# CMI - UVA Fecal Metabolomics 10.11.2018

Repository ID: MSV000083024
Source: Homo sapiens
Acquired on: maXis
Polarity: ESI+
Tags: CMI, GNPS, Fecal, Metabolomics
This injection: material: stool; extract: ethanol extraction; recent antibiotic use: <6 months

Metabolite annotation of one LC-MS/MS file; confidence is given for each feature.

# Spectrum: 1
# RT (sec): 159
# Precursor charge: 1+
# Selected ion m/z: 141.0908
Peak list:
m/z=77.035, int=3
m/z=81.068, int=13
m/z=85.025, int=5
m/z=95.053, int=9
m/z=96.042, int=5
m/z=97.022, int=3
m/z=97.065, int=100, id=C6H9O+ (C2H4O lost)
m/z=98.070, int=24
m/z=99.043, int=4
m/z=101.017, int=5
m/z=105.068, int=4
m/z=107.088, int=9
m/z=108.031, int=4
m/z=115.999, int=4
m/z=118.046, int=13
m/z=122.896, int=4
m/z=125.069, int=5
m/z=125.098, int=13
m/z=126.046, int=4
m/z=127.055, int=5
m/z=131.938, int=4
m/z=141.090, int=17, id=precursor
Interpretation: The ion is C8H13O2+.

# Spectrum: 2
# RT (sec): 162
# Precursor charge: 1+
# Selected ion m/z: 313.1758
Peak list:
m/z=77.038, int=3, id=C6H5+
m/z=105.034, int=16, id=C7H5O+
m/z=110.058, int=3
m/z=121.075, int=3, id=C7H9N2+
m/z=122.042, int=2
m/z=140.059, int=6
m/z=149.060, int=61, id=C9H9O2+
m/z=150.060, int=4
m/z=153.065, int=4, id=C7H9N2O2+
m/z=163.121, int=3
m/z=177.139, int=9, id=C11H17N2+
m/z=223.142, int=14
m/z=233.129, int=16, id=C13H17N2O2+ (C2H8O3 lost)
m/z=233.168, int=3
m/z=251.140, int=47, id=C13H19N2O3+ (C2H6O2 lost)
m/z=252.141, int=4
m/z=269.151, int=8, id=C13H21N2O4+ (C2H4O lost)
m/z=270.152, int=2
m/z=295.165, int=6, id=C15H23N2O4+ (H2O lost)
m/z=303.179, int=3
m/z=311.154, int=3
m/z=313.176, int=100, id=precursor
Interpretation: Formula C15H24N2O5 ([M+H]+), rings plus double bonds: 5. No structure assigned.

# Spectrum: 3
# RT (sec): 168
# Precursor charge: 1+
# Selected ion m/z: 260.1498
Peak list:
m/z=95.086, int=4, id=C7H11+
m/z=99.044, int=5, id=C5H7O2+
m/z=100.039, int=30, id=C4H6NO2+
m/z=102.056, int=3
m/z=116.069, int=5
m/z=118.050, int=4
m/z=123.085, int=5
m/z=139.002, int=3
m/z=141.088, int=8
m/z=145.066, int=4
m/z=145.915, int=3
m/z=146.045, int=100, id=C5H8NO4+
m/z=149.107, int=3
m/z=170.108, int=4
m/z=177.090, int=5
m/z=177.132, int=5
m/z=195.133, int=5
m/z=214.143, int=14, id=C11H20NO3+ (CH2O2 lost)
m/z=215.152, int=6
m/z=241.161, int=3
m/z=243.119, int=3
m/z=260.147, int=7, id=precursor
Interpretation: The ion is C12H22NO5+. Class: Carboxylic acids and derivatives.

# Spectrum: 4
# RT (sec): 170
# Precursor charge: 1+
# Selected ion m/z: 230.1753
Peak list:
m/z=83.049, int=12, id=C5H7O+
m/z=93.068, int=4
m/z=95.085, int=18, id=C7H11+
m/z=100.076, int=18, id=C5H10NO+
m/z=101.057, int=8
m/z=109.102, int=4, id=C8H13+
m/z=111.081, int=4, id=C7H11O+
m/z=130.122, int=17, id=C7H16NO+
m/z=137.089, int=3
m/z=150.065, int=4
m/z=155.104, int=3
m/z=168.137, int=5
m/z=169.075, int=4
m/z=175.108, int=4
m/z=184.173, int=7
m/z=191.040, int=3
m/z=194.151, int=4
m/z=212.165, int=54, id=C12H22NO2+ (H2O lost)
m/z=213.115, int=5
m/z=213.169, int=5
m/z=214.144, int=6, id=C11H20NO3+ (CH4 lost)
m/z=230.176, int=100, id=precursor
Interpretation: The ion is C12H24NO3+.

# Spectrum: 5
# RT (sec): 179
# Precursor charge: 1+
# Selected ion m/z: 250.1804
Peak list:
m/z=93.069, int=14, id=C7H9+
m/z=99.080, int=12, id=C6H11O+
m/z=107.087, int=8
m/z=114.066, int=16
m/z=119.081, int=8
m/z=121.065, int=100, id=C8H9O+
m/z=123.045, int=19
m/z=130.068, int=9
m/z=133.087, int=17
m/z=135.080, int=11, id=C9H11O+
m/z=145.100, int=9
m/z=175.113, int=11
m/z=183.084, int=10
m/z=190.124, int=11, id=C12H16NO+ (C3H8O lost)
m/z=192.041, int=9
m/z=195.047, int=9
m/z=210.159, int=8
m/z=227.022, int=11
m/z=228.100, int=8
m/z=233.072, int=8
m/z=233.149, int=11
m/z=250.182, int=39, id=precursor
Interpretation: The ion is C15H24NO2+.

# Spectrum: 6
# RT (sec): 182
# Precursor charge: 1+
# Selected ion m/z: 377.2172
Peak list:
m/z=83.085, int=7, id=C6H11+
m/z=97.101, int=16, id=C7H13+
m/z=107.086, int=6, id=C8H11+
m/z=125.095, int=22, id=C8H13O+
m/z=137.061, int=5
m/z=143.105, int=3
m/z=149.060, int=14, id=C9H9O2+
m/z=151.113, int=2
m/z=171.101, int=54, id=C9H15O3+
m/z=172.104, int=7
m/z=177.093, int=3
m/z=178.086, int=3
m/z=189.112, int=100, id=C9H17O4+
m/z=190.116, int=11
m/z=211.102, int=2
m/z=217.096, int=2
m/z=271.177, int=3
m/z=297.151, int=4
m/z=362.241, int=2
m/z=375.181, int=3
m/z=375.227, int=8
m/z=375.274, int=3
Interpretation: The ion is C18H33O8+. Class: Fatty Acyls. This ion alone may not settle the call.

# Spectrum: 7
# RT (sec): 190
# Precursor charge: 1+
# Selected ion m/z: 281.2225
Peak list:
m/z=92.056, int=2
m/z=110.058, int=2
m/z=111.068, int=3
m/z=112.074, int=12
m/z=135.081, int=2
m/z=135.094, int=2
m/z=136.098, int=2
m/z=149.056, int=3
m/z=151.126, int=4
m/z=152.130, int=13
m/z=165.139, int=18, id=C10H17N2+
m/z=166.045, int=1
m/z=179.154, int=3, id=C11H19N2+
m/z=196.083, int=1
m/z=229.074, int=2
m/z=235.217, int=11, id=C15H27N2+ (CH2O2 lost)
m/z=247.079, int=3
m/z=263.212, int=58, id=C16H27N2O+ (H2O lost)
m/z=264.219, int=5
m/z=266.178, int=4
m/z=277.100, int=2
m/z=281.223, int=100, id=precursor
Interpretation: Likely formula C16H28N2O2 ([M+H]+, ion C16H29N2O2+).

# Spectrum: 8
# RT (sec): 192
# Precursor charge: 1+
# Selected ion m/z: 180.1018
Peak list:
m/z=82.064, int=3
m/z=91.056, int=6
m/z=93.066, int=3
m/z=106.063, int=9
m/z=108.051, int=3
m/z=110.020, int=3
m/z=111.081, int=3, id=C7H11O+ (C3H3NO lost)
m/z=118.067, int=5
m/z=120.081, int=5, id=C8H10N+ (C2H4O2 lost)
m/z=121.088, int=11, id=C8H11N+•
m/z=122.086, int=3
m/z=123.081, int=3, id=C8H11O+ (C2H3NO lost)
m/z=123.117, int=3
m/z=125.078, int=4
m/z=131.001, int=3
m/z=134.096, int=36, id=C9H12N+ (CH2O2 lost)
m/z=135.098, int=3
m/z=139.109, int=4
m/z=145.096, int=5
m/z=145.979, int=3
m/z=162.093, int=11
m/z=180.102, int=100, id=precursor
Interpretation: Likely formula C10H13NO2 ([M+H]+, ion C10H14NO2+).

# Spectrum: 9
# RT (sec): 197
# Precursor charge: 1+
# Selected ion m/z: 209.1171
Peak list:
m/z=81.069, int=15, id=C6H9+
m/z=83.085, int=4, id=C6H11+
m/z=84.052, int=5
m/z=91.054, int=8, id=C7H7+
m/z=93.069, int=11, id=C7H9+
m/z=95.085, int=25, id=C7H11+
m/z=105.033, int=57, id=C7H5O+
m/z=107.086, int=17, id=C8H11+
m/z=112.118, int=4
m/z=122.052, int=4
m/z=122.094, int=4
m/z=125.062, int=5
m/z=131.052, int=4
m/z=135.116, int=14, id=C10H15+ (C2H2O3 lost)
m/z=139.076, int=5, id=C8H11O2+ (C4H6O lost)
m/z=143.092, int=4
m/z=145.101, int=8, id=C11H13+ (CH2O2 + H2O lost)
m/z=149.060, int=100, id=C9H9O2+ (C3H8O lost)
m/z=163.112, int=19, id=C11H15O+ (CH2O2 lost)
m/z=166.108, int=5
m/z=181.125, int=7
m/z=187.087, int=4
Interpretation: Likely formula C12H16O3 ([M+H]+, ion C12H17O3+).

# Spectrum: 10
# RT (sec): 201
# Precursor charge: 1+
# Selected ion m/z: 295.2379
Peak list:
m/z=79.055, int=6, id=C6H7+
m/z=81.070, int=6, id=C6H9+
m/z=82.067, int=4
m/z=95.087, int=5
m/z=97.063, int=4
m/z=109.076, int=4, id=C6H9N2+
m/z=109.099, int=10
m/z=117.055, int=4
m/z=123.079, int=6
m/z=125.055, int=8
m/z=127.110, int=4
m/z=135.090, int=5
m/z=145.099, int=5
m/z=148.041, int=5
m/z=166.146, int=10
m/z=179.155, int=14, id=C11H19N2+
m/z=180.157, int=5
m/z=249.230, int=9
m/z=277.186, int=5
m/z=277.228, int=64, id=C17H29N2O+ (H2O lost)
m/z=278.229, int=5
m/z=295.239, int=100, id=precursor
Interpretation: The ion is C17H31N2O2+.

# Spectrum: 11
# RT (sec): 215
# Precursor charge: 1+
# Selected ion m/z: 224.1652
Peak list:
m/z=82.064, int=5
m/z=97.103, int=14
m/z=105.039, int=5
m/z=107.089, int=12
m/z=112.938, int=5
m/z=118.064, int=6
m/z=119.074, int=18, id=C8H9N+•
m/z=125.096, int=34, id=C8H13O+ (C5H9NO lost)
m/z=131.071, int=5
m/z=134.096, int=100, id=C9H12N+ (C4H10O2 lost)
m/z=135.099, int=24
m/z=143.107, int=92, id=C8H15O2+ (C5H7N lost)
m/z=144.080, int=7, id=C10H10N+ (C3H12O2 lost)
m/z=146.097, int=13, id=C10H12N+ (C3H10O2 lost)
m/z=160.110, int=5
m/z=194.111, int=5
m/z=203.119, int=5
m/z=206.155, int=63, id=C13H20NO+ (H2O lost)
m/z=207.156, int=9
m/z=213.094, int=6
m/z=221.157, int=6
m/z=224.165, int=18, id=precursor
Interpretation: Likely formula C13H21NO2 ([M+H]+, ion C13H22NO2+).

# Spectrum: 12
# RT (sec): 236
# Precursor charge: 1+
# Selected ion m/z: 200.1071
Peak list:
m/z=81.056, int=2
m/z=105.029, int=1
m/z=106.066, int=2, id=C7H8N+ (C6H6O lost)
m/z=107.073, int=2, id=C7H9N+•
m/z=108.043, int=5
m/z=108.075, int=1
m/z=108.852, int=1
m/z=108.993, int=1
m/z=109.052, int=13, id=C6H7NO+•
m/z=110.055, int=2
m/z=111.985, int=1
m/z=141.037, int=1
m/z=144.085, int=1
m/z=149.984, int=1
m/z=155.107, int=1
m/z=157.095, int=1
m/z=167.075, int=1
m/z=180.076, int=1
m/z=183.101, int=1
m/z=185.092, int=1
m/z=194.149, int=1
m/z=200.107, int=100, id=precursor
Interpretation: Likely formula C13H13NO ([M+H]+, ion C13H14NO+).
Possible structures for C13H13NO [M+H]+ (probability): p-(p-Toluidino)phenol, Cc1ccc(Nc2ccc(O)cc2)cc1, p=0.14; none of these, p=0.86
